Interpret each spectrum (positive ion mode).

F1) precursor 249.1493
57.071	18	C4H9+
81.071	5	C6H9+
93.070	4	C7H9+
95.086	7	C7H11+
107.086	5	C8H11+
109.102	8	C8H13+
119.086	5	C9H11+
121.101	6
123.117	4	C9H15+
133.101	6	C10H13+
135.117	4	C10H15+
147.117	7	C11H15+
161.133	4	C12H17+ (loss of C3H4O3)
165.091	13	C10H13O2+ (loss of C5H8O)
165.128	9	C11H17O+ (loss of C4H4O2)
189.127	5	C13H17O+ (loss of C2H4O2)
203.179	6
207.138	54	C13H19O2+ (loss of C2H2O)
208.141	6
231.175	4
247.169	5
249.149	100	precursor
What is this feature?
Ion formula C15H21O3+; adduct and structure open. (p = 1.00). tR 626 s.

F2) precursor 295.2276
67.055	35	C5H7+
69.071	28	C5H9+
81.070	57	C6H9+
93.070	40	C7H9+
95.086	68	C7H11+
105.070	25	C8H9+
107.086	40	C8H11+
109.102	43	C8H13+
111.044	49	C6H7O2+
121.101	38
133.101	29	C10H13+
135.117	32	C10H15+
147.117	24	C11H15+
151.112	36	C10H15O+
209.190	77	C14H25O+ (loss of C4H6O2)
237.185	41	C15H25O2+ (loss of C3H6O)
263.164	25
263.200	33	C17H27O2+ (loss of CH4O)
265.180	100	C16H25O3+ (loss of C2H6)
277.216	94	C18H29O2+ (loss of H2O)
283.190	94
295.227	70	precursor
Identity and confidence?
Ion formula C18H31O3+; adduct and structure open. (p = 1.00). tR 632 s.

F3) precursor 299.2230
57.071	29	C4H9+
69.071	35	C5H9+
71.086	29	C5H11+
81.070	34	C6H9+
83.086	26	C6H11+
93.070	21	C7H9+
95.086	43	C7H11+
97.102	20	C7H13+
107.086	27	C8H11+
109.102	45	C8H13+
119.086	23	C9H11+
121.101	32
123.117	29	C9H15+
133.101	27	C10H13+
135.117	23	C10H15+
186.222	73
195.175	20	C13H23O+
203.180	27	C15H23+ (loss of C2H8O4)
249.185	100	C16H25O2+ (loss of CH6O2)
265.180	25	C16H25O3+ (loss of CH6O)
266.183	19
267.195	21	C16H27O3+ (loss of CH4O)
What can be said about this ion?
Ion formula C17H31O4+; adduct and structure open. (p = 1.00). tR 623 s.

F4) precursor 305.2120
105.070	5	C8H9+
119.086	23	C9H11+
133.101	12	C10H13+
143.086	5	C11H11+
161.096	18	C11H13O+
245.190	17	C17H25O+ (loss of C2H4O2)
255.174	5	C18H23O+ (loss of CH6O2)
273.185	100	C18H25O2+ (loss of CH4O)
274.189	18
305.211	16	precursor
Identity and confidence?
Ion formula C19H29O3+; adduct and structure open. (p = 1.00). tR 627 s.
Ranked candidates for C19H28O3 [M+H]+: 24% CCC=CC=C1C(=O)C=CC1CCCCCCCC(=O)OC | 76% other

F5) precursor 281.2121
67.055	9	C5H7+
71.086	12	C5H11+
81.070	13	C6H9+
93.070	11	C7H9+
95.086	17	C7H11+
99.081	10	C6H11O+
107.086	10	C8H11+
109.102	12	C8H13+
111.045	10	C6H7O2+
121.101	12
133.101	10	C10H13+
135.117	11	C10H15+
137.096	12	C9H13O+
147.117	8	C11H15+
151.112	19	C10H15O+
203.180	9	C15H23+ (loss of C2H6O3)
221.190	16	C15H25O+ (loss of C2H4O2)
249.149	11
249.185	78	C16H25O2+ (loss of CH4O)
250.188	12
263.201	41	C17H27O2+ (loss of H2O)
281.211	100	precursor
Which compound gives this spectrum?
Ion formula C17H29O3+; adduct and structure open. Possibly formed in the source. (p = 1.00). tR 624 s.

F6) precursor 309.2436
57.071	21	C4H9+
67.055	24	C5H7+
69.071	33	C5H9+
81.071	41	C6H9+
83.086	29	C6H11+
93.070	23	C7H9+
95.086	48	C7H11+
97.102	30	C7H13+
107.086	26	C8H11+
109.102	40	C8H13+
121.101	33
123.117	23	C9H15+
133.101	30	C10H13+
135.117	29	C10H15+
147.117	23	C11H15+
151.112	20	C10H15O+
161.133	19	C12H17+
165.128	29	C11H17O+
277.180	36
277.216	100	C18H29O2+ (loss of CH4O)
307.227	28
309.242	80	precursor
Annotation?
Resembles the [M+H-H2O]+ spectrum of FA 18:1;O methyl ester (m/z 295.2632); the precursor differs by +O -H2. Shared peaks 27, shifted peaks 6. That gives C19H33O3+. Reads as CH2 oxidized to a carbonyl. The formula is firmer than the structure. tR 634 s.

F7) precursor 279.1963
57.071	12	C4H9+
67.055	26	C5H7+
69.071	13	C5H9+
79.055	14	C6H7+
81.071	40	C6H9+
93.070	19	C7H9+
95.086	35	C7H11+
107.086	18	C8H11+
109.102	38	C8H13+
119.086	13	C9H11+
121.101	25
133.101	18	C10H13+
135.117	15	C10H15+
139.075	17	C8H11O2+
149.023	28
153.091	33	C9H13O2+
207.138	27	C13H19O2+ (loss of C4H8O)
249.149	83	C15H21O3+ (loss of C2H6)
249.185	12	C16H25O2+ (loss of CH2O)
261.185	23	C17H25O2+ (loss of H2O)
277.216	15
279.195	100	precursor
Which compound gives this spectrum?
Ion formula C17H27O3+; adduct and structure open. (p = 0.97). tR 627 s.

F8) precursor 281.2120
67.055	22	C5H7+
69.071	33	C5H9+
81.070	42	C6H9+
83.086	29	C6H11+
93.070	23	C7H9+
95.086	50	C7H11+
107.086	24	C8H11+
109.102	38	C8H13+
119.086	21	C9H11+
121.101	35
123.117	23	C9H15+
133.101	31	C10H13+
135.117	25	C10H15+
147.117	28	C11H15+
203.179	31	C15H23+ (loss of C2H6O3)
221.190	22	C15H25O+ (loss of C2H4O2)
249.149	31
249.185	100	C16H25O2+ (loss of CH4O)
263.201	25	C17H27O2+ (loss of H2O)
279.194	32
279.232	22
281.211	60	precursor
Best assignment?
Ion formula C17H29O3+; adduct and structure open. Possibly formed in the source. (p = 1.00). tR 630 s.

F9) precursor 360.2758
69.071	13	C5H9+
81.070	28	C6H9+
95.086	33	C7H11+
97.102	15	C7H13+
109.102	20	C8H13+
119.086	14	C9H11+
121.101	20
125.096	17	C8H13O+
133.101	15	C10H13+
135.117	23	C10H15+
149.133	12	C11H17+
151.112	13	C10H15O+
203.128	16	C10H19O4+
215.180	29	C16H23+
233.190	31	C16H25O+
235.205	14	C16H27O+
261.185	16	C17H25O2+ (loss of C2H13NO3)
265.216	100	C17H29O2+ (loss of C2H9NO3)
266.219	18
279.196	31	C17H27O3+ (loss of C2H11NO2)
311.221	35	C18H31O4+ (loss of CH7NO)
358.368	39
Which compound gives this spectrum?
Ion C19H38NO5+, likely [M+NH4]+ of C19H34O5; structure open. (p = 0.97). tR 633 s.

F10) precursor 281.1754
57.071	11	C4H9+
165.091	10	C10H13O2+
165.127	4	C11H17O+
207.138	34	C13H19O2+ (loss of C3H6O2)
208.141	5
249.148	100	C15H21O3+ (loss of CH4O)
249.184	7
250.152	16
263.201	4
281.174	32	precursor
Identity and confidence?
Ion formula C16H25O4+; adduct and structure open. (p = 1.00). tR 625 s.

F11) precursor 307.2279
67.055	16	C5H7+
69.071	19	C5H9+
81.071	31	C6H9+
93.070	20	C7H9+
95.086	36	C7H11+
105.070	14	C8H9+
107.086	19	C8H11+
109.102	29	C8H13+
119.086	19	C9H11+
121.101	21
123.081	17	C8H11O+
123.117	16	C9H15+
133.101	17	C10H13+
135.117	20	C10H15+
147.117	15	C11H15+
151.112	16	C10H15O+
275.164	19
275.201	39	C18H27O2+ (loss of CH4O)
277.180	17
277.216	15
289.216	18	C19H29O2+ (loss of H2O)
307.227	100	precursor
Which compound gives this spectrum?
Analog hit: FA 18:3;O2 | [M+H-H2O]+ | delta +14.0157 | +CH2. 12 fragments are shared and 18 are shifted. That gives C19H31O3+. The scaffold is a hypothesis. tR 623 s.

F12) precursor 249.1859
57.071	22	C4H9+
81.071	16	C6H9+
93.070	13	C7H9+
95.086	23	C7H11+
107.086	15	C8H11+
109.102	23	C8H13+
119.086	15	C9H11+
121.101	19
123.081	11	C8H11O+
123.117	12	C9H15+
133.101	21	C10H13+
135.117	15	C10H15+
137.096	12	C9H13O+
147.117	18	C11H15+
165.091	19	C10H13O2+ (loss of C6H12)
165.127	14	C11H17O+ (loss of C5H8O)
203.179	15	C15H23+ (loss of CH2O2)
207.138	64	C13H19O2+ (loss of C3H6)
221.190	15	C15H25O+ (loss of CO)
231.175	15	C16H23O+ (loss of H2O)
247.169	17
249.185	100	precursor
What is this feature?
Ion formula C16H25O2+; adduct and structure open. (p = 1.00). tR 625 s.

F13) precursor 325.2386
57.071	24
67.055	28	C5H7+
69.071	50	C5H9+
81.070	60	C6H9+
83.086	37	C6H11+
93.070	28	C7H9+
95.086	72	C7H11+
107.086	32	C8H11+
109.102	55	C8H13+
111.044	26
111.081	25	C7H11O+
119.086	34	C9H11+
121.101	48
123.117	29	C9H15+
133.101	34	C10H13+
135.117	39	C10H15+
137.096	25	C9H13O+
147.117	24	C11H15+
155.107	30
177.127	27	C12H17O+
275.201	49	C18H27O2+ (loss of CH6O2)
293.211	100	C18H29O3+ (loss of CH4O)
Annotation?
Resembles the [M+H-H2O]+ spectrum of FA 18:2;O3 (m/z 311.2217); the precursor differs by +CH2. (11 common, 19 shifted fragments) Ion formula C19H33O4+. Treat the relationship as a lead only. tR 628 s.

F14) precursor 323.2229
57.071	25	C4H9+
69.071	36	C5H9+
81.071	44	C6H9+
83.086	34	C6H11+
87.045	59	C4H7O2+
93.070	23	C7H9+
95.086	56	C7H11+
97.102	24	C7H13+
107.086	33	C8H11+
109.102	48	C8H13+
119.086	25	C9H11+
121.102	32
123.117	28	C9H15+
133.101	24	C10H13+
135.117	28	C10H15+
137.096	27	C9H13O+
273.185	24	C18H25O2+ (loss of CH6O2)
278.191	48
291.195	100	C18H27O3+ (loss of CH4O)
293.211	33	C18H29O3+ (loss of CH2O)
321.242	23
323.221	63	precursor
Identity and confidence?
Ion formula C19H31O4+; adduct and structure open. (p = 0.99). tR 625 s.

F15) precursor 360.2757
67.055	10	C5H7+
81.070	28	C6H9+
95.086	27	C7H11+
109.102	30	C8H13+
121.102	19
123.117	19	C9H15+
133.101	16	C10H13+
135.117	21	C10H15+
149.133	9	C11H17+
151.112	13	C10H15O+
153.091	13	C9H13O2+
215.180	44	C16H23+
233.190	42	C16H25O+
235.206	9	C16H27O+
251.201	13	C16H27O2+
261.184	22	C17H25O2+ (loss of C2H13NO3)
265.216	100	C17H29O2+ (loss of C2H9NO3)
266.220	14
267.232	12	C17H31O2+ (loss of C2H7NO3)
279.196	40	C17H27O3+ (loss of C2H11NO2)
311.222	45	C18H31O4+ (loss of CH7NO)
343.248	9	C19H35O5+ (loss of NH3)
Best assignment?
Ion formula C19H38NO5+; adduct and structure open. (p = 0.99). tR 628 s.

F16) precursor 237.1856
57.071	6	C4H9+
67.055	8	C5H7+
79.055	6	C6H7+
81.071	14	C6H9+
83.050	8	C5H7O+
93.070	12	C7H9+
95.086	18	C7H11+
107.086	11	C8H11+
109.102	13	C8H13+
111.044	32	C6H7O2+
119.086	6	C9H11+
121.101	14
125.060	14	C7H9O2+
135.117	9	C10H15+
139.075	11	C8H11O2+ (loss of C7H14)
153.091	9	C9H13O2+ (loss of C6H12)
167.107	6	C10H15O2+ (loss of C5H10)
177.164	11	C13H21+ (loss of C2H4O2)
201.164	6	C15H21+ (loss of 2 H2O)
219.174	10	C15H23O+ (loss of H2O)
235.206	6
237.185	100	precursor
Which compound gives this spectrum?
Ion formula C15H25O2+; adduct and structure open. (p = 1.00). tR 632 s.

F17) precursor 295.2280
57.071	39	C4H9+
69.071	46	C5H9+
71.086	51	C5H11+
81.070	77	C6H9+
83.086	43	C6H11+
93.070	38	C7H9+
95.086	77	C7H11+
107.086	51	C8H11+
109.102	75	C8H13+
121.101	64
123.117	47	C9H15+
133.101	41	C10H13+
135.117	57	C10H15+
165.091	44	C10H13O2+
221.154	36	C14H21O2+ (loss of C4H10O)
235.169	63	C15H23O2+ (loss of C3H8O)
263.164	56
263.200	80	C17H27O2+ (loss of CH4O)
265.180	45	C16H25O3+ (loss of C2H6)
277.216	52	C18H29O2+ (loss of H2O)
293.211	55
295.227	100	precursor
What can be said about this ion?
Ion formula C18H31O3+; adduct and structure open. (p = 1.00). tR 623 s.

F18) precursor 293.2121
57.071	34	C4H9+
67.055	21	C5H7+
71.086	23	C5H11+
81.071	36	C6H9+
85.102	20	C6H13+
89.060	58
93.070	19	C7H9+
95.086	49	C7H11+
107.086	25	C8H11+
109.102	35	C8H13+
111.044	20	C6H7O2+
119.086	17	C9H11+
121.101	28
133.101	23	C10H13+
135.117	22	C10H15+
137.096	17	C9H13O+
151.097	17
151.112	17	C10H15O+
219.138	77	C14H19O2+ (loss of C4H10O)
261.185	20	C17H25O2+ (loss of CH4O)
275.201	25	C18H27O2+ (loss of H2O)
293.211	100	precursor
Best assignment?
Ion formula C18H29O3+; adduct and structure open. (p = 1.00) May be an in-source fragment of F13. tR 628 s.

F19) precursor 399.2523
55.055	19	C4H7+
57.071	46	C4H9+
59.050	4	C3H7O+
83.086	22	C6H11+
98.985	10	H4O4P+
101.097	30	C6H13O+
125.000	4	C2H6O4P+
143.010	14	C2H8O5P+
157.122	5
199.073	100	C6H16O5P+
200.077	6
270.279	4
299.162	54	C12H28O6P+
300.165	7
399.251	17	precursor
Which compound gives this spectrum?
Putatively Tri(butoxyethyl)phosphate (C18H39O7P, [M+H]+): CCCCOCCOP(=O)(OCCOCCCC)OCCOCCCC. tR 629 s.

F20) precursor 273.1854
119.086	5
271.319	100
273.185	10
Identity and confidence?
No confident match or formula. tR 627 s.

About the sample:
Listed for the study as a whole: Synechococcus, environmental samples
Instrument: Q Exactive HF-X
Preparation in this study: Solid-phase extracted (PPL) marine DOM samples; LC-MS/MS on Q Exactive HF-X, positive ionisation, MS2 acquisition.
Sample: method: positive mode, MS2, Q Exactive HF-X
Study: DOM Interlab-LCMS 2021 - lab 18
